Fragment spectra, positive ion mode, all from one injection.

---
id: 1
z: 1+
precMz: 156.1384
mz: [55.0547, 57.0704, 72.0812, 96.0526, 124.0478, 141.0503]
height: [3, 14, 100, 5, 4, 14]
Ion formula C9H18NO+; adduct and structure open. (p = 1.00). It comes off at 3.1 min.
Candidates, with the chance of each: Imagabalin, CCCC(C)CC(N)CC(=O)O as [M+H-H2O]+ (0.30) | 3-methyl-N-(2-methylprop-2-enyl)butanamide, C=C(C)CNC(=O)CC(C)C as [M+H]+ (0.09) | not listed (0.61)
Fragment ions: 57.0704 C4H9+ (loss of C5H9NO) | 72.0812 C4H10N+ (loss of C5H8O)

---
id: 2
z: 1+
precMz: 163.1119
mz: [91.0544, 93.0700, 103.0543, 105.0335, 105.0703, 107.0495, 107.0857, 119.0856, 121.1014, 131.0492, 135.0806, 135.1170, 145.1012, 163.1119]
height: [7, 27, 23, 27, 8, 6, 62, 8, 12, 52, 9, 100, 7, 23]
Ion formula C11H15O+; adduct and structure open. (p = 1.00). It comes off at 2.3 min.
Fragment ions: 91.0544 C7H7+ (loss of C4H8O) | 93.0700 C7H9+ (loss of C4H6O) | 103.0543 C8H7+ (loss of C3H8O) | 105.0335 C7H5O+ (loss of C4H10) | 105.0703 C8H9+ (loss of C3H6O) | 107.0495 C7H7O+ (loss of C4H8) | 107.0857 C8H11+ (loss of C3H4O) | 119.0856 C9H11+ (loss of C2H4O) | 121.1014 C9H13+ (loss of C2H2O) | 135.0806 C9H11O+ (loss of C2H4) | 135.1170 C10H15+ (loss of CO) | 145.1012 C11H13+ (loss of H2O) | 163.1119 C11H15O+ precursor

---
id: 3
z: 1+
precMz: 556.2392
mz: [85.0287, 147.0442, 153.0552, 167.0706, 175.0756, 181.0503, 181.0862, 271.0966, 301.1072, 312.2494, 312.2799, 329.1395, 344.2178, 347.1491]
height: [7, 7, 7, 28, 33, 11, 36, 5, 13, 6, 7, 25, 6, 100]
Ion C26H38NO12+, likely [M+NH4]+ of C26H34O12; structure open. Class: 2-arylbenzofuran flavonoids. (p = 0.95). It comes off at 2.4 min.
Fragment ions: 85.0287 C4H5O2+ | 147.0442 C9H7O2+ | 153.0552 C8H9O3+ | 167.0706 C9H11O3+ | 175.0756 C11H11O2+ | 181.0503 C9H9O4+ | 181.0862 C10H13O3+ | 271.0966 C16H15O4+ | 301.1072 C17H17O5+ | 329.1395 C19H21O5+ | 347.1491 C19H23O6+

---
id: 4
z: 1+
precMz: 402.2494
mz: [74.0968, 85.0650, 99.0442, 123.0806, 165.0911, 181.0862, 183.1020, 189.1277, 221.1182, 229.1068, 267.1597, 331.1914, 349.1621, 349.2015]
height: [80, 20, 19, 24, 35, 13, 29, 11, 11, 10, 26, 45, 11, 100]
Ion formula C20H36NO7+; adduct and structure open. (p = 0.96). It comes off at 3.5 min.
Fragment ions: 85.0650 C5H9O+ | 99.0442 C5H7O2+ | 123.0806 C8H11O+ | 165.0911 C10H13O2+ | 181.0862 C10H13O3+ | 183.1020 C10H15O3+ | 189.1277 C13H17O+ | 221.1182 C13H17O3+ | 229.1068 C11H17O5+ | 267.1597 C15H23O4+ | 331.1914 C20H27O4+ (loss of H9NO3) | 349.2015 C20H29O5+ (loss of 2 H2O + NH3)

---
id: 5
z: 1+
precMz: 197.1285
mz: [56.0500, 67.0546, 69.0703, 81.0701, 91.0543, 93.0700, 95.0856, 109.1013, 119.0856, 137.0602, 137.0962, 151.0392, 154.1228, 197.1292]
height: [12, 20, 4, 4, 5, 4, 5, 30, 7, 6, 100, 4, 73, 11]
Ion formula C10H17N2O2+; adduct and structure open. (p = 1.00). It comes off at 2.5 min.
Fragment ions: 56.0500 C3H6N+ | 67.0546 C5H7+ | 69.0703 C5H9+ | 91.0543 C7H7+ | 95.0856 C7H11+ | 109.1013 C8H13+ (loss of C2H4N2O2) | 119.0856 C9H11+ (loss of CH6N2O2) | 137.0602 C8H9O2+ (loss of C2H8N2) | 137.0962 C9H13O+ (loss of CH4N2O) | 154.1228 C9H16NO+ (loss of HNCO) | 197.1292 C10H17N2O2+ precursor

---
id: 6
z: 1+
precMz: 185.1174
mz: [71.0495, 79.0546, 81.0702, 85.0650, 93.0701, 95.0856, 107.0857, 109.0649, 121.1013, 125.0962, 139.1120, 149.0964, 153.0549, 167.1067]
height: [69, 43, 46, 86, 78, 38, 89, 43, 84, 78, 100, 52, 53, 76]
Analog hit: 3-hydroxy-4-decenoic acid | CCCCCC=CC(O)CC(=O)O | [M+H-H2O]+ | delta +15.9949 | +O. That gives C10H17O3+. Treat the relationship as a lead only. It comes off at 2.8 min.
Fragment ions: 71.0495 C4H7O+ | 79.0546 C6H7+ | 81.0702 C6H9+ | 85.0650 C5H9O+ | 93.0701 C7H9+ (loss of C3H8O3) | 95.0856 C7H11+ (loss of C3H6O3) | 107.0857 C8H11+ (loss of C2H6O3) | 109.0649 C7H9O+ (loss of C3H8O2) | 125.0962 C8H13O+ (loss of C2H4O2) | 139.1120 C9H15O+ (loss of CH2O2) | 149.0964 C10H13O+ (loss of 2 H2O) | 167.1067 C10H15O2+ (loss of H2O)

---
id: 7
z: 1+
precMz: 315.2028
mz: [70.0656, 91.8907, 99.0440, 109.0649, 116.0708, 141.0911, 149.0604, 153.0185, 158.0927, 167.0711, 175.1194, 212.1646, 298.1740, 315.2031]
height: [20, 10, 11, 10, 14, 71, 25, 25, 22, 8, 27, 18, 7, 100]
Ion C14H27N4O4+, likely [M+H]+ of C14H26N4O4; structure open. (p = 0.95). It comes off at 2.2 min.
Candidates for C14H26N4O4 [M+H]+, with the chance of each: CCCCC(=O)CCC(=O)NC(CCCNC(=N)N)C(=O)O (in silico) (0.13) | CCCCCC(=O)CC(=O)NC(CCCNC(=N)N)C(=O)O (in silico) (0.04) | CCCC(=O)CCCC(=O)NC(CCCNC(=N)N)C(=O)O (in silico) (0.03) | not listed (0.80)
Fragment ions: 70.0656 C4H8N+ | 99.0440 C5H7O2+ | 109.0649 C7H9O+ | 116.0708 C5H10NO2+ | 141.0911 C8H13O2+ | 149.0604 C9H9O2+ | 153.0185 C7H5O4+ | 158.0927 C6H12N3O2+ | 167.0711 C9H11O3+ | 175.1194 C6H15N4O2+ | 212.1646 C12H22NO2+ | 315.2031 C14H27N4O4+ precursor

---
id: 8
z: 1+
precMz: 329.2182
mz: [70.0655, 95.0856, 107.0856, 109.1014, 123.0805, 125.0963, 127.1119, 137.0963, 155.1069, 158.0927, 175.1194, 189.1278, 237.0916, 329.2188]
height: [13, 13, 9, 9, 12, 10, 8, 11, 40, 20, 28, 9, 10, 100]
Ion C15H29N4O4+, likely [M+H]+ of C15H28N4O4; structure open. (p = 0.93). It comes off at 2.8 min.
Fragment ions: 70.0655 C4H8N+ | 95.0856 C7H11+ | 107.0856 C8H11+ | 109.1014 C8H13+ | 123.0805 C8H11O+ | 125.0963 C8H13O+ | 127.1119 C8H15O+ | 137.0963 C9H13O+ | 155.1069 C9H15O2+ | 158.0927 C6H12N3O2+ | 175.1194 C6H15N4O2+ | 189.1278 C13H17O+ | 329.2188 C15H29N4O4+ precursor

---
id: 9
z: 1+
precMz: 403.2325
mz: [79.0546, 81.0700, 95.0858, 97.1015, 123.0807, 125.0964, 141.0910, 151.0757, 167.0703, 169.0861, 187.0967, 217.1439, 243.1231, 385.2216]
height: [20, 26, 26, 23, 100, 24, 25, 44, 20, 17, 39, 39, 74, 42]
C20H35O8+ fits the precursor and fragments; [M+H]+ of C20H34O8. Structure not assigned. It comes off at 3.7 min.
Fragment ions: 79.0546 C6H7+ | 81.0700 C6H9+ | 95.0858 C7H11+ | 97.1015 C7H13+ | 123.0807 C8H11O+ | 125.0964 C8H13O+ | 141.0910 C8H13O2+ | 151.0757 C9H11O2+ | 167.0703 C9H11O3+ | 169.0861 C9H13O3+ | 187.0967 C9H15O4+ | 217.1439 C11H21O4+ | 243.1231 C12H19O5+ | 385.2216 C20H33O7+ (loss of H2O)

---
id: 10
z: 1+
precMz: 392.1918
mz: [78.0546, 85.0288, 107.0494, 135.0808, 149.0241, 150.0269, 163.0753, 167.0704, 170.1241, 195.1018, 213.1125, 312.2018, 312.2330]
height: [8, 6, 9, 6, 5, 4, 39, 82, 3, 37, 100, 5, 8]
Ion formula C17H30NO9+; adduct and structure open. (p = 1.00). It comes off at 2.0 min.
Fragment ions: 85.0288 C4H5O2+ | 107.0494 C7H7O+ | 135.0808 C9H11O+ | 149.0241 C8H5O3+ | 163.0753 C10H11O2+ | 167.0704 C9H11O3+ | 195.1018 C11H15O3+ | 213.1125 C11H17O4+

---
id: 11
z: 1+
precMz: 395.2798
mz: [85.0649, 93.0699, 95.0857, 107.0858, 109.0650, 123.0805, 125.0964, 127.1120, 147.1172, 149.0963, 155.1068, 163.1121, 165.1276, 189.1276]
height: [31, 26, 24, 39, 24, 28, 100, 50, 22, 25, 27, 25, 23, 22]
Ion formula C23H39O5+; adduct and structure open. (p = 0.98). It comes off at 4.2 min.
Fragment ions: 85.0649 C5H9O+ | 93.0699 C7H9+ | 95.0857 C7H11+ | 107.0858 C8H11+ | 109.0650 C7H9O+ | 123.0805 C8H11O+ | 125.0964 C8H13O+ | 127.1120 C8H15O+ | 147.1172 C11H15+ | 149.0963 C10H13O+ | 155.1068 C9H15O2+ | 163.1121 C11H15O+ | 165.1276 C11H17O+ | 189.1276 C13H17O+

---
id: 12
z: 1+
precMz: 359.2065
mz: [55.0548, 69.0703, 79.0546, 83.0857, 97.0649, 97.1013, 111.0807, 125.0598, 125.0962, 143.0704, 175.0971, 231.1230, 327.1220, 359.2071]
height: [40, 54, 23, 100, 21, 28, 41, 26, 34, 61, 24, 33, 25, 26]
Tentative composition C18H31O7+. (p = 0.57). It comes off at 3.4 min.
Fragment ions: 55.0548 C4H7+ | 69.0703 C5H9+ | 79.0546 C6H7+ | 83.0857 C6H11+ | 97.0649 C6H9O+ | 97.1013 C7H13+ | 111.0807 C7H11O+ | 125.0598 C7H9O2+ | 125.0962 C8H13O+ | 143.0704 C7H11O3+ | 175.0971 C8H15O4+ | 231.1230 C11H19O5+ | 359.2071 C18H31O7+ precursor

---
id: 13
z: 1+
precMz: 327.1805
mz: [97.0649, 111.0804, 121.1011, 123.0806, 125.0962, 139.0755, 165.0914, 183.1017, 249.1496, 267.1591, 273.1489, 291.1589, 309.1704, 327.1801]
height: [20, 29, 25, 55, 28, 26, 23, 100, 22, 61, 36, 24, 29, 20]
Ion formula C17H27O6+; adduct and structure open. (p = 0.94). It comes off at 3.5 min.
Fragment ions: 97.0649 C6H9O+ | 111.0804 C7H11O+ | 121.1011 C9H13+ | 123.0806 C8H11O+ | 125.0962 C8H13O+ | 139.0755 C8H11O2+ | 165.0914 C10H13O2+ | 183.1017 C10H15O3+ | 249.1496 C15H21O3+ (loss of C2H6O3) | 267.1591 C15H23O4+ (loss of C2H4O2) | 273.1489 C17H21O3+ (loss of 3 H2O) | 291.1589 C17H23O4+ (loss of 2 H2O) | 309.1704 C17H25O5+ (loss of H2O) | 327.1801 C17H27O6+ precursor

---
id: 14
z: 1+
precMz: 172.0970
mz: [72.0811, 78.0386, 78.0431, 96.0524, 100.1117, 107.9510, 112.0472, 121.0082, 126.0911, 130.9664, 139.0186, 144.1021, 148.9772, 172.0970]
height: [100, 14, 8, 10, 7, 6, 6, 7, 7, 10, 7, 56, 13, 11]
Ion formula C8H14NO3+; adduct and structure open. (p = 1.00). It comes off at 1.4 min.
Fragment ions: 72.0811 C4H10N+ | 100.1117 C6H14N+ (loss of C2O3) | 126.0911 C7H12NO+ (loss of CH2O2) | 144.1021 C7H14NO2+ (loss of CO) | 172.0970 C8H14NO3+ precursor

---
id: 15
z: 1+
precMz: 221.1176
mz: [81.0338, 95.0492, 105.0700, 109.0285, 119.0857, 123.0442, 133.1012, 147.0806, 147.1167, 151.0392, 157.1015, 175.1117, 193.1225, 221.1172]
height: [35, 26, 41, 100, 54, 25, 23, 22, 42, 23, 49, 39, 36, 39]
Ion formula C13H17O3+; adduct and structure open. (p = 1.00). It comes off at 4.0 min.
Candidates for C13H18O4 [M+H-H2O]+, with the chance of each: 8-(5-formylfuran-2-yl)octanoic acid, O=Cc1ccc(CCCCCCCC(=O)O)o1 (0.37) | not listed (0.63)
Fragment ions: 81.0338 C5H5O+ | 95.0492 C6H7O+ | 105.0700 C8H9+ | 109.0285 C6H5O2+ | 119.0857 C9H11+ | 123.0442 C7H7O2+ (loss of C6H10O) | 133.1012 C10H13+ (loss of C3H4O3) | 147.0806 C10H11O+ (loss of C3H6O2) | 147.1167 C11H15+ (loss of C2H2O3) | 151.0392 C8H7O3+ (loss of C5H10) | 157.1015 C12H13+ (loss of CH2O2 + H2O) | 175.1117 C12H15O+ (loss of CH2O2) | 193.1225 C12H17O2+ (loss of CO) | 221.1172 C13H17O3+ precursor

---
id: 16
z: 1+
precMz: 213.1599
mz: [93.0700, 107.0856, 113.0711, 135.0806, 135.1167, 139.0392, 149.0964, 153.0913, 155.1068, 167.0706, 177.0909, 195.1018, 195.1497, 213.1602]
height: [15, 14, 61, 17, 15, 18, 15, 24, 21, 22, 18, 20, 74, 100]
Ion C11H21N2O2+, likely [M+H]+ of C11H20N2O2; structure open. (p = 0.91). It comes off at 2.3 min.
Candidates for C11H20N2O2 [M+H]+, with the chance of each: 4-methyl-5-(6-oxoheptyl)imidazolidin-2-one, CC(=O)CCCCCC1NC(=O)NC1C (0.21) | 4-(4,4-dimethyl-3-oxopentyl)-5-methylimidazolidin-2-one, CC1NC(=O)NC1CCC(=O)C(C)(C)C (0.04) | not listed (0.75)
Fragment ions: 93.0700 C7H9+ | 107.0856 C8H11+ | 113.0711 C5H9N2O+ | 135.0806 C9H11O+ (loss of C2H10N2O) | 135.1167 C10H15+ (loss of CH6N2O2) | 149.0964 C10H13O+ (loss of CH8N2O) | 153.0913 C9H13O2+ (loss of C2H8N2) | 155.1068 C9H15O2+ (loss of C2H6N2) | 195.1497 C11H19N2O+ (loss of H2O) | 213.1602 C11H21N2O2+ precursor

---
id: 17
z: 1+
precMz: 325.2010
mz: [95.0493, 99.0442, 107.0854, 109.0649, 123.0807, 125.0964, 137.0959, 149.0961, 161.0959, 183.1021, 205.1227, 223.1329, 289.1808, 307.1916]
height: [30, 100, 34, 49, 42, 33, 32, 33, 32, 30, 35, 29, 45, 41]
Tentative composition C18H29O5+. (p = 0.88). It comes off at 3.2 min.
Fragment ions: 95.0493 C6H7O+ | 99.0442 C5H7O2+ | 107.0854 C8H11+ | 109.0649 C7H9O+ | 123.0807 C8H11O+ | 125.0964 C8H13O+ | 137.0959 C9H13O+ | 149.0961 C10H13O+ | 161.0959 C11H13O+ | 183.1021 C10H15O3+ | 205.1227 C13H17O2+ | 223.1329 C13H19O3+ | 289.1808 C18H25O3+ (loss of 2 H2O) | 307.1916 C18H27O4+ (loss of H2O)

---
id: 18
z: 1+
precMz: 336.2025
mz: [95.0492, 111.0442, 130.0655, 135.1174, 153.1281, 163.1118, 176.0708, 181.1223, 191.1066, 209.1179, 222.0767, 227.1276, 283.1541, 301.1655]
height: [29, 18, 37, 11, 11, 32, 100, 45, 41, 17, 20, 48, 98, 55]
Ion formula C15H30NO7+; adduct and structure open. (p = 0.99). It comes off at 3.1 min.
Fragment ions: 95.0492 C6H7O+ | 111.0442 C6H7O2+ | 135.1174 C10H15+ | 153.1281 C10H17O+ | 163.1118 C11H15O+ | 176.0708 C10H10NO2+ | 181.1223 C11H17O2+ | 191.1066 C12H15O2+ | 209.1179 C12H17O3+ | 227.1276 C12H19O4+ | 283.1541 C15H23O5+ (loss of 2 H2O + NH3) | 301.1655 C15H25O6+ (loss of H2O + NH3)

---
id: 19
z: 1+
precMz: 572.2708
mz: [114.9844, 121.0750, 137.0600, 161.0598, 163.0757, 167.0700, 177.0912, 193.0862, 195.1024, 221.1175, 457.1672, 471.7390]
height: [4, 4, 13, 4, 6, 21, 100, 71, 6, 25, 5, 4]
Ion C27H42NO12+, likely [M+NH4]+ of C27H38O12; structure open. (p = 0.99). It comes off at 2.8 min.
Fragment ions: 137.0600 C8H9O2+ | 161.0598 C10H9O2+ | 163.0757 C10H11O2+ | 167.0700 C9H11O3+ | 177.0912 C11H13O2+ | 193.0862 C11H13O3+ | 195.1024 C11H15O3+ | 221.1175 C13H17O3+

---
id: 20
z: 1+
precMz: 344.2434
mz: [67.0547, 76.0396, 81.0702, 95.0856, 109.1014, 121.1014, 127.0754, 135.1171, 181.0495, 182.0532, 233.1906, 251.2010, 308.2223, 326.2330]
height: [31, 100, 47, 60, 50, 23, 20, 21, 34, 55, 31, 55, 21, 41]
Ion C18H34NO5+, likely [M+H]+ of C18H33NO5; structure open. (p = 0.90). It comes off at 3.1 min.
Candidates for C18H33NO5 [M+H]+, with the chance of each: O=C(O)CNC(=O)CCCCCCCCC(=O)CCCCCCO (in silico) (0.13) | not listed (0.87)
Fragment ions: 67.0547 C5H7+ | 76.0396 C2H6NO2+ | 81.0702 C6H9+ | 95.0856 C7H11+ | 109.1014 C8H13+ | 121.1014 C9H13+ | 127.0754 C7H11O2+ | 135.1171 C10H15+ | 181.0495 C9H9O4+ | 233.1906 C16H25O+ | 251.2010 C16H27O2+ (loss of C2H7NO3) | 308.2223 C18H30NO3+ (loss of 2 H2O) | 326.2330 C18H32NO4+ (loss of H2O)

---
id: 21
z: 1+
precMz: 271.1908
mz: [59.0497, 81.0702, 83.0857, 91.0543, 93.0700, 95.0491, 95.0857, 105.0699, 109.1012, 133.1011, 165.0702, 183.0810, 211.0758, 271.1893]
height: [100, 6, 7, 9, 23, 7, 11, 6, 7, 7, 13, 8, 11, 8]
Ion formula C15H27O4+; adduct and structure open. (p = 0.99). It comes off at 4.0 min.
Fragment ions: 59.0497 C3H7O+ | 81.0702 C6H9+ | 83.0857 C6H11+ | 91.0543 C7H7+ | 93.0700 C7H9+ | 95.0491 C6H7O+ | 95.0857 C7H11+ | 105.0699 C8H9+ | 109.1012 C8H13+ | 133.1011 C10H13+ | 271.1893 C15H27O4+ precursor

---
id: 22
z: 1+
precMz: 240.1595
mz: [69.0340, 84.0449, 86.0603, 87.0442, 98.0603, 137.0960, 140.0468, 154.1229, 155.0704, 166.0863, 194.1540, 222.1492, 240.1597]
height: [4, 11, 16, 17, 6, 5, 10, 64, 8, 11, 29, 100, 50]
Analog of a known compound (O=C(O)CCCNCCCc1ccccc1); mass difference +18.0106, +H2O. That gives C13H22NO3+. The scaffold is a hypothesis. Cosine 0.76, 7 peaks. It comes off at 3.3 min.
Fragment ions: 86.0603 C4H8NO+ | 87.0442 C4H7O2+ | 98.0603 C5H8NO+ | 137.0960 C9H13O+ | 154.1229 C9H16NO+ (loss of C4H6O2) | 222.1492 C13H20NO2+ (loss of H2O) | 240.1597 C13H22NO3+ precursor

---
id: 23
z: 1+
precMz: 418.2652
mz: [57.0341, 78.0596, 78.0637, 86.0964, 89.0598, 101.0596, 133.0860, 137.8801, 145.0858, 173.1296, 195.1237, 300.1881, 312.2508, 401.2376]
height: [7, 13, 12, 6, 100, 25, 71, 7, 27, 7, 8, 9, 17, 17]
Ion C17H40NO10+, likely [M+NH4]+ of C17H36O10; structure open. (p = 0.94). It comes off at 2.2 min.
Candidates for C17H36O10 [M+NH4]+, with the chance of each: OCCOCCOCCOCCOCC(O)COCCOCCOCCO (in silico) (0.14) | not listed (0.86)
Fragment ions: 57.0341 C3H5O+ | 89.0598 C4H9O2+ | 101.0596 C5H9O2+ | 133.0860 C6H13O3+ | 145.0858 C7H13O3+ | 195.1237 C8H19O5+ | 401.2376 C17H37O10+ (loss of NH3)

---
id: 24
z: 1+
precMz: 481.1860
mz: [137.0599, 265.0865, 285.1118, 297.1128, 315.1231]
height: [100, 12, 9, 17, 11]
Tentative composition C27H29O8+. (p = 0.86). It comes off at 2.6 min.
Fragment ions: 137.0599 C8H9O2+ | 265.0865 C17H13O3+ | 285.1118 C17H17O4+ | 297.1128 C18H17O4+ | 315.1231 C18H19O5+

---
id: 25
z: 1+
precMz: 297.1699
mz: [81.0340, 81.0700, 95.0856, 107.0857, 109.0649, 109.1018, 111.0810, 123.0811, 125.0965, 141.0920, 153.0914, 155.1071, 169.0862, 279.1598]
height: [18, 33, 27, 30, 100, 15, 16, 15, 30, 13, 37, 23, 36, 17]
Ion formula C16H25O5+; adduct and structure open. (p = 0.97). It comes off at 4.0 min.
Fragment ions: 81.0340 C5H5O+ | 81.0700 C6H9+ | 95.0856 C7H11+ | 107.0857 C8H11+ | 109.0649 C7H9O+ | 109.1018 C8H13+ | 111.0810 C7H11O+ | 123.0811 C8H11O+ | 125.0965 C8H13O+ | 141.0920 C8H13O2+ | 153.0914 C9H13O2+ | 155.1071 C9H15O2+ | 169.0862 C9H13O3+ | 279.1598 C16H23O4+ (loss of H2O)

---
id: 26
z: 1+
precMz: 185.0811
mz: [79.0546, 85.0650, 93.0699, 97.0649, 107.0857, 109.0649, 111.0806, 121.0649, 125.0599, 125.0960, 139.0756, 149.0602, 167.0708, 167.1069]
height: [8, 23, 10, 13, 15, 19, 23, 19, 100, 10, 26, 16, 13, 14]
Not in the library, but it fragments like Hydroxyphenyllactic acid (O=C(O)C(O)Cc1ccc(O)cc1) offset by +2.0157 = +H2. That gives C9H12O4 ([M+H]+). The scaffold is a hypothesis. It comes off at 1.0 min.
Fragment ions: 79.0546 C6H7+ | 93.0699 C7H9+ (loss of C2H4O4) | 97.0649 C6H9O+ (loss of C3H4O3) | 109.0649 C7H9O+ (loss of C2H4O3) | 111.0806 C7H11O+ (loss of C2H2O3) | 121.0649 C8H9O+ (loss of CH2O2 + H2O) | 125.0599 C7H9O2+ (loss of C2H4O2) | 139.0756 C8H11O2+ (loss of CH2O2) | 149.0602 C9H9O2+ (loss of 2 H2O) | 167.0708 C9H11O3+ (loss of H2O)

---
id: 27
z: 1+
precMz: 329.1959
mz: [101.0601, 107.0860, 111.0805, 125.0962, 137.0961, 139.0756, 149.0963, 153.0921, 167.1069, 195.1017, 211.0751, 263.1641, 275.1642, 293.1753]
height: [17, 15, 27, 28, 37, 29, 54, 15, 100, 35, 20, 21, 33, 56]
Ion formula C17H29O6+; adduct and structure open. (p = 0.95). It comes off at 3.1 min.
Fragment ions: 101.0601 C5H9O2+ | 107.0860 C8H11+ | 111.0805 C7H11O+ | 125.0962 C8H13O+ | 137.0961 C9H13O+ | 139.0756 C8H11O2+ | 149.0963 C10H13O+ | 153.0921 C9H13O2+ | 167.1069 C10H15O2+ | 195.1017 C11H15O3+ | 263.1641 C16H23O3+ (loss of CH6O3) | 275.1642 C17H23O3+ (loss of 3 H2O) | 293.1753 C17H25O4+ (loss of 2 H2O)

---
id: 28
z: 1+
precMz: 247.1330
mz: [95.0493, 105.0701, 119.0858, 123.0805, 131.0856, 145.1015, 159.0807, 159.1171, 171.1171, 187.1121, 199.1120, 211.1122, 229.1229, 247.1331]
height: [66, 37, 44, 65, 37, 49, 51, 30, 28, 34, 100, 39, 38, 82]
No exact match. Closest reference: Dihydroartemisinin, CC1CCC2C(C)C(O)OC3OC4(C)CCC1C32OO4 ([M+H-2H2O]+ 249.1485), shifted by -2.0157 (-H2). That gives C15H19O3+. The formula is firmer than the structure. It comes off at 2.4 min.
Fragment ions: 95.0493 C6H7O+ | 105.0701 C8H9+ | 119.0858 C9H11+ | 123.0805 C8H11O+ | 131.0856 C10H11+ | 145.1015 C11H13+ | 159.0807 C11H11O+ (loss of C4H8O2) | 159.1171 C12H15+ (loss of C3H4O3) | 171.1171 C13H15+ (loss of C2H4O3) | 187.1121 C13H15O+ (loss of C2H4O2) | 211.1122 C15H15O+ (loss of 2 H2O) | 229.1229 C15H17O2+ (loss of H2O) | 247.1331 C15H19O3+ precursor

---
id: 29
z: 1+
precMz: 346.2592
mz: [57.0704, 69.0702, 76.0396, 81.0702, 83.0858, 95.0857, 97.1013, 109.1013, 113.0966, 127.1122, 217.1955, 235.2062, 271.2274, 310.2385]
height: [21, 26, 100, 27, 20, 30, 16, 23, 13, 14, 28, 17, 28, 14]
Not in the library, but it fragments like 3-hydroxyhexadecanoyl glycine (CCCCCCCCCCCCCC(O)CC(=O)NCC(=O)O) offset by +15.9949 = +O. Likely C18H35NO5, observed as [M+H]+. The link is tentative. It comes off at 4.0 min.
Fragment ions: 57.0704 C4H9+ | 69.0702 C5H9+ | 76.0396 C2H6NO2+ | 81.0702 C6H9+ | 83.0858 C6H11+ | 95.0857 C7H11+ | 97.1013 C7H13+ | 109.1013 C8H13+ | 113.0966 C7H13O+ | 127.1122 C8H15O+ | 235.2062 C16H27O+

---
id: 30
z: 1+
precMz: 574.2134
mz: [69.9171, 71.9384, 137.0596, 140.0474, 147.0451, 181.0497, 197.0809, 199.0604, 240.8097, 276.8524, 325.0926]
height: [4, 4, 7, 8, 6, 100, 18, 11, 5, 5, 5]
Ion C25H36NO14+, likely [M+NH4]+ of C25H32O14; structure open. (p = 0.97). It comes off at 2.5 min.
Fragment ions: 137.0596 C8H9O2+ | 147.0451 C9H7O2+ | 181.0497 C9H9O4+ | 197.0809 C10H13O4+ | 199.0604 C9H11O5+ | 325.0926 C15H17O8+

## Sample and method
Sample origin: Homo sapiens
Mass spectrometer: Q Exactive
Material: skin swab
Study: Pharm vs Control Skin study
